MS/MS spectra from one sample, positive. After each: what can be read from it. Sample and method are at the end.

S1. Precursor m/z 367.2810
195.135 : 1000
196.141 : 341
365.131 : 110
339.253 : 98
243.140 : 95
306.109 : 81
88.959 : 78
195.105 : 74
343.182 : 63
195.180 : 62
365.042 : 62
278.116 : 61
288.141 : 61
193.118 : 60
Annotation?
Ion formula C20H40NaO4+; adduct and structure open. Another ion of the same compound would help confirm this. RT 3.7 min.
Peak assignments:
- m/z 339.253 C18H36NaO4+ loss of C2H4
- m/z 195.135 C10H20NaO2+
- m/z 193.118 C10H18NaO2+

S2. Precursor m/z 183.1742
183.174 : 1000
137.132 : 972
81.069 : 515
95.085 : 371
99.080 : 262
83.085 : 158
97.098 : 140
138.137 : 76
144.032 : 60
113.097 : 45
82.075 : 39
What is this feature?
Ion formula C12H23O+; adduct and structure open. RT 5.2 min.
Peak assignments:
- m/z 183.174 precursor
- m/z 137.132 C10H17+ loss of C2H6O
- m/z 113.097 C7H13O+ loss of C5H10
- m/z 99.080 C6H11O+ loss of C6H12
- m/z 95.085 C7H11+ loss of C5H12O
- m/z 83.085 C6H11+
- m/z 81.069 C6H9+

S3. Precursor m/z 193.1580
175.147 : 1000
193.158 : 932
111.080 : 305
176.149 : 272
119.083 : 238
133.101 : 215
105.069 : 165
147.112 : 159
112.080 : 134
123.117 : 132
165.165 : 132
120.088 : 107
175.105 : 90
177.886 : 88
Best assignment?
Ion formula C13H21O+; adduct and structure open. RT 4.3 min.
Chance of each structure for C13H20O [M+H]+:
- Cycloionone, CC1=CC=C2C(C)(C)CCCC2(C)O1 (24%)
- 4,4,7-trimethyl-2,3,4a,5,8,8a-hexahydronaphthalen-1-one, CC1=CCC2C(C1)C(=O)CCC2(C)C (10%)
- Isospirene, CC1=CCC(C)C(C)C12C=CC(C)O2 (9%)
- CC=CC1OC2CC=C(C)C1C2(C)C (6%)
- not listed (51%)
Peak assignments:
- m/z 193.158 precursor
- m/z 175.147 C13H19+ loss of H2O
- m/z 133.101 C10H13+ loss of C3H8O
- m/z 123.117 C9H15+ loss of C4H6O
- m/z 111.080 C7H11O+ loss of C6H10
- m/z 105.069 C8H9+ loss of C5H12O

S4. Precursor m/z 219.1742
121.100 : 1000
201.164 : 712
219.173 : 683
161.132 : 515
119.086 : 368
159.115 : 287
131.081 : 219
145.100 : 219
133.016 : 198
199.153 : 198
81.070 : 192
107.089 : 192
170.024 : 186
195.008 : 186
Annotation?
Ion formula C15H23O+; adduct and structure open. RT 5.3 min.
Peak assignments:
- m/z 219.173 precursor
- m/z 201.164 C15H21+ loss of H2O
- m/z 161.132 C12H17+ loss of C3H6O
- m/z 159.115 C12H15+ loss of C3H8O
- m/z 145.100 C11H13+ loss of C4H10O
- m/z 121.100 C9H13+ loss of C6H10O
- m/z 119.086 C9H11+
- m/z 81.070 C6H9+

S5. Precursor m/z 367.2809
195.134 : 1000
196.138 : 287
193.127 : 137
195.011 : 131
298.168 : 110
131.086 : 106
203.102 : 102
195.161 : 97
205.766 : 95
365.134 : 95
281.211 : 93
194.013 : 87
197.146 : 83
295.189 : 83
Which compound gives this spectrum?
Ion formula C20H40NaO4+; adduct and structure open. Another ion of the same compound would help confirm this. RT 3.7 min.
Peak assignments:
- m/z 295.189 C15H28NaO4+ loss of C5H12
- m/z 195.134 C10H20NaO2+
- m/z 131.086 C10H11+

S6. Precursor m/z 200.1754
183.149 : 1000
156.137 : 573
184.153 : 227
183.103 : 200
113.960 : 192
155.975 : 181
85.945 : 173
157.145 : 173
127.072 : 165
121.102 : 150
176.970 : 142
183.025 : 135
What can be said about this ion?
Ion formula C10H22N3O+; adduct and structure open. Another ion of the same compound would help confirm this. RT 3.4 min.
Peak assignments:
- m/z 183.149 C10H19N2O+ loss of NH3
- m/z 156.137 C9H18NO+ loss of CH4N2
- m/z 121.102 C9H13+ loss of CH9N3O

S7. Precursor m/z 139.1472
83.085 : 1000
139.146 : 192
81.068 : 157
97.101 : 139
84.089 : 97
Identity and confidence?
Ion formula C10H19+; adduct and structure open. RT 5.2 min.
Chance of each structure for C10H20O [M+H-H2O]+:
- 2,7-dimethyloct-6-en-2-ol, CC(C)=CCCCC(C)(C)O (8%)
- 1,2,4,4-tetramethylcyclohexan-1-ol, CC1CC(C)(C)CCC1(C)O (5%)
- Menthol(-), CC1CCC(C(C)C)C(O)C1 (4%)
- not listed (83%)
Peak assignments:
- m/z 97.101 C7H13+ loss of C3H6
- m/z 83.085 C6H11+ loss of C4H8
- m/z 81.068 C6H9+ loss of C4H10

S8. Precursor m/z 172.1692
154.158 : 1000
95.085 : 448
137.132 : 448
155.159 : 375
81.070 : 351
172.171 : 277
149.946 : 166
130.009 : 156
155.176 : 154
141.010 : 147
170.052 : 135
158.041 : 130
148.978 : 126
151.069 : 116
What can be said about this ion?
Ion C10H22NO+, likely [M+H]+ of C10H21NO; structure open. RT 5.2 min.
Chance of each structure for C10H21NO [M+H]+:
- 3-(aminomethyl)-3,5,5-trimethylcyclohexan-1-ol, CC1(C)CC(O)CC(C)(CN)C1 (35%)
- not listed (65%)
Peak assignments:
- m/z 172.171 precursor
- m/z 154.158 C10H20N+ loss of H2O
- m/z 137.132 C10H17+ loss of H2O + NH3
- m/z 95.085 C7H11+ loss of C3H11NO
- m/z 81.070 C6H9+ loss of C4H13NO

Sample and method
Source given for the study: Homo sapiens
MS platform: maXis
Preparation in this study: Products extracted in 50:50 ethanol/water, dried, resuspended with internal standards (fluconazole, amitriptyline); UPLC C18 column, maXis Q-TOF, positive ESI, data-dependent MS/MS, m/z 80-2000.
Study design: Personal beauty products brought in by volunteers were analysed by LC-MS/MS to catalogue ingredients that later appear on skin. The products were sampled before the study (T0) and when volunteers returned to their normal routine (weeks 7-9). Each run is one product from one volunteer.
Run details: method: UPLC-Q-TOF maXis positive mode; material: personal beauty product
Study: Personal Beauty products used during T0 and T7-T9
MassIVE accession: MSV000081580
